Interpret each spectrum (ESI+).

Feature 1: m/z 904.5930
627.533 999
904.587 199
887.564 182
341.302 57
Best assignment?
Ion C47H87NO13P+, likely [M+NH4]+ of C47H83O13P; structure open. Class: Glycerophospholipids. Observed at 5.9 min.
Assigned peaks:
627.533 C41H71O4+
887.564 C47H84O13P+
904.587 C47H87NO13P+ precursor

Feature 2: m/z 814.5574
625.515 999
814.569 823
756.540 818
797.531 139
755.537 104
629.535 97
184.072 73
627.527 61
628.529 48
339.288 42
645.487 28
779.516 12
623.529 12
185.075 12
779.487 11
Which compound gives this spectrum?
Fragments are those of a phosphatidylglycerol (or its isomer BMP). Mass fits PG 38:5, C44H77O10P, as [M+NH4]+. Observed at 5.6 min.
Assigned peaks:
339.288 C21H39O3+
628.529 C40H70NO4+
629.535 C37H73O7+
797.531 C44H78O10P+

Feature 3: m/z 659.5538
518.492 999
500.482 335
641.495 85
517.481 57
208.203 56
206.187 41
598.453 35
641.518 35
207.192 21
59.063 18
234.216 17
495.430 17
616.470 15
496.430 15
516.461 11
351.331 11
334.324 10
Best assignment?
Unknown. Observed at 5.5 min.

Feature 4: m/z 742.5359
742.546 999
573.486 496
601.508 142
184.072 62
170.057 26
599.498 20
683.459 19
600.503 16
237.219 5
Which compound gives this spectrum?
Ion C41H77NO8P+, likely [M+H]+ of C41H76NO8P; structure open. Class: Glycerophospholipids. Observed at 6.0 min.
Assigned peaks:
170.057 C4H13NO4P+
184.072 C5H15NO4P+
573.486 C37H65O4+

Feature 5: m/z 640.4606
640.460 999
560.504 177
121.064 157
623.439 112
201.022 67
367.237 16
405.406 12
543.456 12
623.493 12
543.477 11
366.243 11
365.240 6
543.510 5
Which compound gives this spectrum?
Ion C36H66NO6S+, likely [M+H]+ of C36H65NO6S; structure open. Observed at 5.9 min.
Assigned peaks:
121.064 C8H9O+
201.022 C8H9O4S+
405.406 C28H53O+
543.477 C36H63O3+
560.504 C36H66NO3+
640.460 C36H66NO6S+ precursor
Chance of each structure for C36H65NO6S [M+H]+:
O=C(CCCCCCCCCCCCCCCCCCCCCCCCCCCO)NCCc1ccc(OS(=O)(=O)O)cc1 (in silico) (20%)
other (80%)

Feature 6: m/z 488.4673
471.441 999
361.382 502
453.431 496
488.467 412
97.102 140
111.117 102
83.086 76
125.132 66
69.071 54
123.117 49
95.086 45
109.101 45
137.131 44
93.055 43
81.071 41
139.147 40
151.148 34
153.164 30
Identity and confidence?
Ion C29H62NO4+, likely [M+NH4]+ of C29H58O4; structure open. Observed at 5.5 min.
Assigned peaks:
81.071 C6H9+
83.086 C6H11+
93.055 C3H9O3+
95.086 C7H11+
97.102 C7H13+
109.101 C8H13+
111.117 C8H15+
123.117 C9H15+
125.132 C9H17+
137.131 C10H17+
361.382 C26H49+
453.431 C29H57O3+
471.441 C29H59O4+
488.467 C29H62NO4+ precursor

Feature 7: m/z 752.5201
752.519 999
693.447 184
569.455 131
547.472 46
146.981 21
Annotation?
Ion C40H76NNaO8P+, likely [M+Na]+ of C40H76NO8P; structure open. Class: Glycerophospholipids. Observed at 5.7 min.
Assigned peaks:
146.981 C2H5NaO4P+
693.447 C37H67NaO8P+
752.519 C40H76NNaO8P+ precursor

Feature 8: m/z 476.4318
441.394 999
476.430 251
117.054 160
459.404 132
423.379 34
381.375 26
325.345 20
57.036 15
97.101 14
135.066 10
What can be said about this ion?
Ion C27H58NO5+, likely [M+NH4]+ of C27H54O5; structure open. Observed at 5.3 min.
Assigned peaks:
117.054 C5H9O3+
441.394 C27H53O4+
459.404 C27H55O5+
476.430 C27H58NO5+ precursor

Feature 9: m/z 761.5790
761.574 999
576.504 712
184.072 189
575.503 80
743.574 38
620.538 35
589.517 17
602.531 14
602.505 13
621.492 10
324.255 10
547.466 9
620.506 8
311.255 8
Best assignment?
No annotation. Observed at 5.7 min.

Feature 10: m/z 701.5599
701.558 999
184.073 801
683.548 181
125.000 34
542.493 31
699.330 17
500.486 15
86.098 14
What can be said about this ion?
[M+H]+ of SM 34:2;O2, C39H77N2O6P (rule-based lipid annotation). Only the total of carbons and double bonds is known. Observed at 5.8 min.
Assigned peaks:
125.000 C2H6O4P+
184.073 C5H15NO4P+
683.548 C39H76N2O5P+
701.558 C39H78N2O6P+ precursor

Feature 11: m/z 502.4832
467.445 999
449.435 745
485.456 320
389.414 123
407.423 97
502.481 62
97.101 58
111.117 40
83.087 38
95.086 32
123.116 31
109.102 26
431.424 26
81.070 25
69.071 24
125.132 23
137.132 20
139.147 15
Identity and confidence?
Ion C30H64NO4+, likely [M+NH4]+ of C30H60O4; structure open. Observed at 5.3 min.
Assigned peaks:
97.101 C7H13+
389.414 C28H53+
407.423 C28H55O+
449.435 C30H57O2+
467.445 C30H59O3+
485.456 C30H61O4+
502.481 C30H64NO4+ precursor

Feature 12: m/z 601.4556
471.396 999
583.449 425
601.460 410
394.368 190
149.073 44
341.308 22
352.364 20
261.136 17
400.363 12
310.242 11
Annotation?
Ion C33H65N2O5S+, likely [M+H]+ of C33H64N2O5S; structure open. Class: Fatty Acyls. Observed at 5.8 min.
Assigned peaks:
149.073 C5H13N2OS+
394.368 C25H48NO2+
583.449 C33H63N2O4S+
601.460 C33H65N2O5S+ precursor
Chance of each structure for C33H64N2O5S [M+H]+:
CCCCCCCCCCCCCCCCCCCCCC(=O)SCCNC(=O)CCNC(=O)C(O)C(C)(C)CO (in silico) (19%)
other (81%)

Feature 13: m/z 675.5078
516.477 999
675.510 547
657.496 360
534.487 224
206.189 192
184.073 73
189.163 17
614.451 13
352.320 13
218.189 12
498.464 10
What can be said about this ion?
Composition C36H72N2O7P+; not identified further. Observed at 5.6 min.
Assigned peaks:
184.073 C5H15NO4P+
206.189 C14H24N+
516.477 C34H62NO2+
534.487 C34H64NO3+
657.496 C36H70N2O6P+
675.510 C36H72N2O7P+ precursor

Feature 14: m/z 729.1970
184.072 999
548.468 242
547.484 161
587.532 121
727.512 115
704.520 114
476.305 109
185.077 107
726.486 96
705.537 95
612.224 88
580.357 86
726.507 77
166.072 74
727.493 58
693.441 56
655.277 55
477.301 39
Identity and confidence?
Unassigned. Observed at 5.7 min.

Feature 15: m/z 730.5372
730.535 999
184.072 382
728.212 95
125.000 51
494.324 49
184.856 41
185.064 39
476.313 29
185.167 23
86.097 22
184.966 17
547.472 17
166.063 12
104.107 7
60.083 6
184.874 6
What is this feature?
PC 32:2, C40H76NO8P, [M+H]+; phosphatidylcholine by its class-specific fragments. Observed at 5.6 min.
Assigned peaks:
86.097 C5H12N+
125.000 C2H6O4P+
184.072 C5H15NO4P+
476.313 C24H47NO6P+
494.324 C24H49NO7P+
547.472 C35H63O4+
730.535 C40H77NO8P+ precursor

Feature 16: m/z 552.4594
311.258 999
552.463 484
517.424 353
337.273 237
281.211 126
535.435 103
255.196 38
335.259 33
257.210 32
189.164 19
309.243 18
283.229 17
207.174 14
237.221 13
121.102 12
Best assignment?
diacylglycerol; DG 14:2_16:1; C33H58O5; [M+NH4]+. Observed at 6.0 min.
Assigned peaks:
281.211 C17H29O3+
311.258 C19H35O3+
337.273 C21H37O3+
517.424 C33H57O4+
535.435 C33H59O5+
552.463 C33H62NO5+ precursor

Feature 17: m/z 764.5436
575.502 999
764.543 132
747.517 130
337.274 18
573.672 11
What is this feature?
Ion C40H79NO10P+, likely [M+NH4]+ of C40H75O10P; structure open. Class: Glycerophospholipids. Observed at 5.4 min.
Assigned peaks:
575.502 C37H67O4+
747.517 C40H76O10P+
764.543 C40H79NO10P+ precursor

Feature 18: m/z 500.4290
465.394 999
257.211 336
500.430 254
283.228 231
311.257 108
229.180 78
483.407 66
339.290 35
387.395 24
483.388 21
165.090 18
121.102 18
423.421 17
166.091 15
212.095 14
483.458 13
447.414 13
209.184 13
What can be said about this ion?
Fragments are those of a diacylglycerol. Mass fits DG 26:1, C29H54O5, as [M+NH4]+. Observed at 5.6 min.
Assigned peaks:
229.180 C13H25O3+
257.211 C15H29O3+
311.257 C19H35O3+
465.394 C29H53O4+
500.430 C29H58NO5+ precursor

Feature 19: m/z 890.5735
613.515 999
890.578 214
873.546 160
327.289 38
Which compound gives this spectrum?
Ion C46H85NO13P+, likely [M+NH4]+ of C46H81O13P; structure open. Class: Glycerophospholipids. Observed at 5.6 min.
Assigned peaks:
613.515 C40H69O4+
873.546 C46H82O13P+
890.578 C46H85NO13P+ precursor

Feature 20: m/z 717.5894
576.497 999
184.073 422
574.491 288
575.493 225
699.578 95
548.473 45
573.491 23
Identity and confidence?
Lipid SM 35:1;O2 (C40H81N2O6P, [M+H]+); chains and positions are not fixed. Observed at 5.9 min.
Assigned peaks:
184.073 C5H15NO4P+
699.578 C40H80N2O5P+

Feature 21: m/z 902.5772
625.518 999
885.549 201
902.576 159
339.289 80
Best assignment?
Ion C47H85NO13P+, likely [M+NH4]+ of C47H81O13P; structure open. Observed at 5.3 min.
Assigned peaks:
339.289 C21H39O3+
885.549 C47H82O13P+
902.576 C47H85NO13P+ precursor

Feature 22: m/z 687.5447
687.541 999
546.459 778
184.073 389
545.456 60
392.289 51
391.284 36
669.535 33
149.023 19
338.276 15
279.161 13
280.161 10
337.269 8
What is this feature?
SM 33:2;O2, C38H75N2O6P, [M+H]+; sphingomyelin by its class-specific fragments. Observed at 5.4 min.
Assigned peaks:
184.073 C5H15NO4P+
669.535 C38H74N2O5P+
687.541 C38H76N2O6P+ precursor

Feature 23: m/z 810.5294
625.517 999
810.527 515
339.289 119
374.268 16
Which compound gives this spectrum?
Composition C44H77NO10P+; not identified further. Observed at 5.4 min.
Assigned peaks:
339.289 C21H39O3+
810.527 C44H77NO10P+ precursor

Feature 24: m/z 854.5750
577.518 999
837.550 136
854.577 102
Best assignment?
Ion C43H85NO13P+, likely [M+NH4]+ of C43H81O13P; structure open. Class: Glycerophospholipids. Observed at 5.7 min.
Assigned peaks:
577.518 C37H69O4+
837.550 C43H82O13P+
854.577 C43H85NO13P+ precursor

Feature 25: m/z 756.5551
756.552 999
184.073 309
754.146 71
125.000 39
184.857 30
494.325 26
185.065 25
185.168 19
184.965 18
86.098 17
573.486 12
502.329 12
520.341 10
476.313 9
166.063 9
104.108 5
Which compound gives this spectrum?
Level 3: PC 34:3 | C42H78NO8P | [M+H]+. Observed at 5.9 min.
Assigned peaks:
125.000 C2H6O4P+
184.073 C5H15NO4P+
494.325 C24H49NO7P+
756.552 C42H79NO8P+ precursor

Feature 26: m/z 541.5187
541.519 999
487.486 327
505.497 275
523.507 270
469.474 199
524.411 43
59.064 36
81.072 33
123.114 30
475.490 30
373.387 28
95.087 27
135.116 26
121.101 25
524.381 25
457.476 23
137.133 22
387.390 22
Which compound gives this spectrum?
Tentative composition C34H69O4+. Observed at 5.4 min.
Assigned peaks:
121.101 C9H13+
135.116 C10H15+
137.133 C10H17+
457.476 C33H61+
469.474 C34H61+
487.486 C34H63O+
505.497 C34H65O2+
523.507 C34H67O3+
541.519 C34H69O4+ precursor

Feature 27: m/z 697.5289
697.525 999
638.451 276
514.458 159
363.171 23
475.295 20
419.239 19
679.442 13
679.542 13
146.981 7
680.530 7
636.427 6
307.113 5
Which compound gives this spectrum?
Lipid SM 32:1;O2 (C37H75N2O6P, [M+Na]+); chains and positions are not fixed. Observed at 5.4 min.
Assigned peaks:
638.451 C34H66NNaO6P+
697.525 C37H75N2NaO6P+ precursor

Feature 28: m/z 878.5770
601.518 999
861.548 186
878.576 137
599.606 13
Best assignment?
Ion C45H85NO13P+, likely [M+NH4]+ of C45H81O13P; structure open. Class: Glycerophospholipids. Observed at 5.3 min.
Assigned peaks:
601.518 C39H69O4+
861.548 C45H82O13P+
878.576 C45H85NO13P+ precursor

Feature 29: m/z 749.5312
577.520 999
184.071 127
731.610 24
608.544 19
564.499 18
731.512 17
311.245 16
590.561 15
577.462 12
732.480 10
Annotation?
Ion C40H78O10P+, likely [M+H]+ of C40H77O10P; structure open. Class: Glycerophospholipids. Observed at 5.9 min.
Assigned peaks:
577.520 C37H69O4+

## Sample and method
Species: Aedes albopictus
Sample: treatment: short day photoperiod (8h light:16h dark), diapause; method: QTOF positive mode; material: eggs; time: 11 days post-oviposition
Study: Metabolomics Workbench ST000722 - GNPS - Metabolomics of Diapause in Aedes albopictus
Keywords: Metabolomics Workbench, ST000722, MS analysis
Accession: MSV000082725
